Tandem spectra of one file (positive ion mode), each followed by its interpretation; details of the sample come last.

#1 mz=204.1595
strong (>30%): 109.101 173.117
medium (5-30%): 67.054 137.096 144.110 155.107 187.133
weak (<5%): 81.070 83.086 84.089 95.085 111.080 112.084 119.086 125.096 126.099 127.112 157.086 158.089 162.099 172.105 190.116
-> Ion formula C10H22NO3+; adduct and structure open. Observed at 16.8 min.

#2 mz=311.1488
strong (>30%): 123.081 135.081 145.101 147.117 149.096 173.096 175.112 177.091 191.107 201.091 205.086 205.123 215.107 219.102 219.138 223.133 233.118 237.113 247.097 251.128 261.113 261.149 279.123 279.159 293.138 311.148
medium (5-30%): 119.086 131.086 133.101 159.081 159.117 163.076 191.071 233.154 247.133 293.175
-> Ion C16H23O6+, likely [M+H]+ of C16H22O6; structure open. Observed at 16.8 min.

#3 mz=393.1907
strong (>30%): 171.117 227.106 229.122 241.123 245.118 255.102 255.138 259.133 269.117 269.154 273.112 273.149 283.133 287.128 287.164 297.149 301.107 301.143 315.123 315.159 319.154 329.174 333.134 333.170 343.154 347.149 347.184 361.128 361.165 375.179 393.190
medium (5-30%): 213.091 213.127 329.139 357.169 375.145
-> Ion C21H29O7+, likely [M+H]+ of C21H28O7; structure open. Observed at 16.7 min.

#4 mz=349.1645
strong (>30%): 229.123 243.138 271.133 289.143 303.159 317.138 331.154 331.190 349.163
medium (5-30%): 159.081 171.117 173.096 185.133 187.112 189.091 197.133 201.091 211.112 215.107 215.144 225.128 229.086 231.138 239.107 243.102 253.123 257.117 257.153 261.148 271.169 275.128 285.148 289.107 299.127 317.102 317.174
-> Ion formula C19H25O6+; adduct and structure open. Observed at 16.8 min.

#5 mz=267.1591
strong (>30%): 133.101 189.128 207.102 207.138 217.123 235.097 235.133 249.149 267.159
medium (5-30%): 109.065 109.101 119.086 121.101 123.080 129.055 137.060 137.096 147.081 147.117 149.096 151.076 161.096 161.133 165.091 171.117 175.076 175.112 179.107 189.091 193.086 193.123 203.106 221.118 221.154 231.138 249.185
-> Ion formula C15H23O4+; adduct and structure open. Observed at 16.7 min.

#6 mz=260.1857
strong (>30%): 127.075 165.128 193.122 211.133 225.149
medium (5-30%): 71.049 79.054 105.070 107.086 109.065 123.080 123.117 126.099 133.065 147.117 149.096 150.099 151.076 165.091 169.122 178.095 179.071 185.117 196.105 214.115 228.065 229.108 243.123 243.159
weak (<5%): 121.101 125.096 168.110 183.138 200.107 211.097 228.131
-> Ion C13H26NO4+, likely [M+NH4]+ of C13H22O4; structure open. Observed at 16.6 min.

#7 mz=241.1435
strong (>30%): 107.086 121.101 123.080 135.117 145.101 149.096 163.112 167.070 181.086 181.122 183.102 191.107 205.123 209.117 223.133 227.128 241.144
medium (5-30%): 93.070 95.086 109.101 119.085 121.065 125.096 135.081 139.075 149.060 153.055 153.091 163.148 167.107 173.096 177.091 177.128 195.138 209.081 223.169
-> Ion C13H21O4+, likely [M+H]+ of C13H20O4; structure open. Observed at 16.7 min.

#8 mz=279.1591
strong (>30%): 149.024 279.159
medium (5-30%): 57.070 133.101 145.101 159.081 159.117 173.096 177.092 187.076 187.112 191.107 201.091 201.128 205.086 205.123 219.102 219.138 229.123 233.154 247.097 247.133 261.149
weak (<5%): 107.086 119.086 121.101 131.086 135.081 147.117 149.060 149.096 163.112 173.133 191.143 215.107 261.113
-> Ion formula C16H23O4+; adduct and structure open. Likely class: Benzene and substituted derivatives. Observed at 16.7 min.

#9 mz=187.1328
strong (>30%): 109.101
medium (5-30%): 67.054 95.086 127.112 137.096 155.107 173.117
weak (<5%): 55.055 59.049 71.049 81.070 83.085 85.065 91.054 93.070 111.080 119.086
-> Ion C10H19O3+, likely [M+H]+ of C10H18O3; structure open. Observed at 16.7 min.
Candidates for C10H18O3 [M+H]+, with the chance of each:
0.17 Methyl 9-oxononanoate, COC(=O)CCCCCCCC=O
0.83 not listed

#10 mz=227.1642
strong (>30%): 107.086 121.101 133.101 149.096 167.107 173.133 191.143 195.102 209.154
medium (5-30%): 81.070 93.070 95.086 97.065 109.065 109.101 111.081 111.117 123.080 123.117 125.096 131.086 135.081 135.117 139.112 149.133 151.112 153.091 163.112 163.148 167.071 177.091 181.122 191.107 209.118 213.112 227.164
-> Ion C13H23O3+, likely [M+H]+ of C13H22O3; structure open. Observed at 16.8 min.

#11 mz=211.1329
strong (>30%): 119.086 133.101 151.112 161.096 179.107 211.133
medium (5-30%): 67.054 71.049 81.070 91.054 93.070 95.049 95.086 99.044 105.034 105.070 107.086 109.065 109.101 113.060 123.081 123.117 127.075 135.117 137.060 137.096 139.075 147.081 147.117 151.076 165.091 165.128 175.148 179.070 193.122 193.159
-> Level 3: related to the [M+H]+ ion of Methyl jasmonate, CCC=CCC1C(=O)CCC1CC(=O)OC, with -CH2 (-14.0157 Da). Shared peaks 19, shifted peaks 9. Likely C12H18O3, observed as [M+H]+. Reads as one CH2 fewer (demethylated form or lower homolog). The link is tentative. Observed at 16.7 min.

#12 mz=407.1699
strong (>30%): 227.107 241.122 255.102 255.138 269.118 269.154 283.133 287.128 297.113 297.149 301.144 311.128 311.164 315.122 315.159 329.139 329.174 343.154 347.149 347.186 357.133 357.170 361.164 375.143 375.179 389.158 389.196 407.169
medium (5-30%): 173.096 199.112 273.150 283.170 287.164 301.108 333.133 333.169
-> Ion C21H27O8+, likely [M+H]+ of C21H26O8; structure open. Observed at 16.6 min.

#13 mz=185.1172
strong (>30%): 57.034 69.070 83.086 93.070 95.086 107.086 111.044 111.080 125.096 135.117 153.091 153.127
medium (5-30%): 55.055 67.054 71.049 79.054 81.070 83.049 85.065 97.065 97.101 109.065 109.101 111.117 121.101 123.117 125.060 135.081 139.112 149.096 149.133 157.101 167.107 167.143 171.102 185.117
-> Ion C10H17O3+, likely [M+H]+ of C10H16O3; structure open. Observed at 16.7 min.

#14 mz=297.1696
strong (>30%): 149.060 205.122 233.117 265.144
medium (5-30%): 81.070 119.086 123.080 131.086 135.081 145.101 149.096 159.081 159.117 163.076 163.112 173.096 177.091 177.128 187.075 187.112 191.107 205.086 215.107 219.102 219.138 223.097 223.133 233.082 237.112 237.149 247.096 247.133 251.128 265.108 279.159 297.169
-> Ion formula C16H25O5+; adduct and structure open. Observed at 16.7 min.

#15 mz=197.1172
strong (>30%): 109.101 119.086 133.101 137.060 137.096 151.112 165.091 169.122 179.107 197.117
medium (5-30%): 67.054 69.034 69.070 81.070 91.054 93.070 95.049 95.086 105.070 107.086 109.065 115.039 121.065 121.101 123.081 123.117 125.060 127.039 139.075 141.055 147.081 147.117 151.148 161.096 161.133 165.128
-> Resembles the [M+H]+ spectrum of Methyl jasmonate (CCC=CCC1C(=O)CCC1CC(=O)OC, m/z 225.1485); the precursor differs by -C2H4. 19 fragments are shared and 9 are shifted. So [M+H]+ of C11H16O3. Treat the relationship as a lead only. Observed at 16.6 min.

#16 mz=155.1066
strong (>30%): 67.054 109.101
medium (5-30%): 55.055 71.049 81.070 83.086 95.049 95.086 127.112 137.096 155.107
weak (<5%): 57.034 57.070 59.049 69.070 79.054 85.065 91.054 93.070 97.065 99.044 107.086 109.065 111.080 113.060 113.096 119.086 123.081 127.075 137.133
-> Ion formula C9H15O2+; adduct and structure open. Observed at 16.7 min.

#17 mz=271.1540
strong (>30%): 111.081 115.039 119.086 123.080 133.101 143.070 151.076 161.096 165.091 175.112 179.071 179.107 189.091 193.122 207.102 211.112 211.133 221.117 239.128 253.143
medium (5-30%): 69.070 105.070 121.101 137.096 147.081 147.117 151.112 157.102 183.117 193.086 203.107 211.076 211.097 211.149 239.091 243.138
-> Ion formula C14H23O5+; adduct and structure open. Observed at 16.6 min.

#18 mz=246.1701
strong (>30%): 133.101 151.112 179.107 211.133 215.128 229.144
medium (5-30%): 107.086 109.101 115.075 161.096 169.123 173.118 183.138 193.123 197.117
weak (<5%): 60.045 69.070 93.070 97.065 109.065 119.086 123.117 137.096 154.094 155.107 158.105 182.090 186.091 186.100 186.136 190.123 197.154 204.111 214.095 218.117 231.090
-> Ion formula C12H24NO4+; adduct and structure open. Observed at 16.7 min.

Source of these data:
Listed for the study as a whole: Synechococcus, environmental samples
Mass spectrometer: Q Exactive HF
Preparation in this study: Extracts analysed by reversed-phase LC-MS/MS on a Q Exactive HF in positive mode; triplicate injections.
Method: positive mode LC-MS/MS, Q Exactive HF
Dataset: DOM Interlab-LCMS 2021 - Lab24
Accession: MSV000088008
